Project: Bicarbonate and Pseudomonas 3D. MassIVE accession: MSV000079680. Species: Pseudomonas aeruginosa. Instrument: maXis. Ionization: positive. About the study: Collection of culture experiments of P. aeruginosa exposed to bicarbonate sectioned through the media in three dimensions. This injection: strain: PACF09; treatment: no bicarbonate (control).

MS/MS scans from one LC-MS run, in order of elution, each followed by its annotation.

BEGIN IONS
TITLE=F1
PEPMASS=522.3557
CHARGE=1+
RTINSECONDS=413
119.0853 13 C9H11+
134.0621 13
142.9458 11
181.1563 12
184.0726 100 C5H15NO4P+
185.0780 10
198.9917 11
206.1662 10
223.1295 12
227.1949 10
258.1088 10 C8H21NO6P+
268.1490 11
309.1963 11
314.8889 10
349.3192 11
350.1891 11
361.0858 10
452.8897 10
END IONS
The ion is C26H53NO7P+. Class: Glycerophospholipids.

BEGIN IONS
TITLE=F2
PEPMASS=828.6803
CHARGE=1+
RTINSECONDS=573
133.0835 9
173.0752 10
184.0738 100 C5H15NO4P+
265.1629 10
283.9984 21
289.1624 10
301.0380 9
311.3004 19
326.1410 9
343.0653 10
387.3955 10 C28H51+
412.3950 11 C29H50N+
418.3542 10
454.3842 9
560.4983 9
625.5156 10 C34H74O7P+
826.6744 11
828.6885 10 precursor
END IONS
Lipid: PC O-40:2 (C48H94NO7P, [M+H]+).

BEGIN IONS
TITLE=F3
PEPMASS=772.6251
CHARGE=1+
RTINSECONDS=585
184.0726 100 C5H15NO4P+
185.0764 12
195.0027 14
264.2691 36 C18H34N+
265.2664 7
266.2747 8
279.2801 6
310.3129 7
328.3279 6
341.3050 6 C21H41O3+
574.5510 14
575.5522 15
576.5622 9
592.5616 25
593.5714 10
603.5328 9 C39H71O4+
627.5386 6 C41H71O4+
633.5692 8
END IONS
[M+H]+ of PC O-36:2, C44H86NO7P (rule-based lipid annotation).

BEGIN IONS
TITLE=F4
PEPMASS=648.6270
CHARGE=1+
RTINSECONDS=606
101.0690 10
198.0506 14
247.9062 11
252.2707 14
263.2467 11
264.2689 100 C18H34N+
264.3061 10
264.9038 10
265.2704 29
282.2787 40 C18H36NO+
283.2795 13
453.3803 11
524.3698 11
612.5875 11 C42H76O2+•
630.6144 11 C42H80NO2+ (loss of H2O)
631.6333 11
645.4893 10
646.5079 11
END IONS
Lipid: Cer 18:1;O2/24:1 (C42H81NO3, [M+H]+). Double-bond positions are not determined.

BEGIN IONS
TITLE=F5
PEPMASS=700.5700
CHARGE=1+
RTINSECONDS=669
176.1587 9
184.0721 78
203.0244 9
252.2689 8 C17H34N+
256.2597 21
264.2676 100 C18H34N+
265.2713 13
273.1620 9 C21H21+
282.2791 26 C18H36NO+
373.2391 8
441.4022 10
444.3374 8
504.5154 15 C34H66NO+
505.3596 9
520.5038 21 C34H66NO2+
521.5054 12 C38H65+
682.5580 20 C40H76NO7+ (loss of H2O)
697.5966 8
END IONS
hexosylceramide; HexCer 18:1;O2/16:0; C40H77NO8; [M+H]+.

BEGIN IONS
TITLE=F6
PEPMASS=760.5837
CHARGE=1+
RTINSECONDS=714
97.1020 4 C7H13+
124.9985 4 C2H6O4P+
149.1527 5
150.9985 5
184.0739 100
185.0725 6
186.0717 5
194.9987 4
263.1596 4
272.8138 6
282.1309 4
374.0190 5
478.3346 5
526.0688 5
563.4854 4
579.6519 4
713.5418 4 C41H78O7P+ (loss of CH5NO)
760.5850 11 precursor
END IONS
[M+H]+ of PC 34:1, C42H82NO8P.
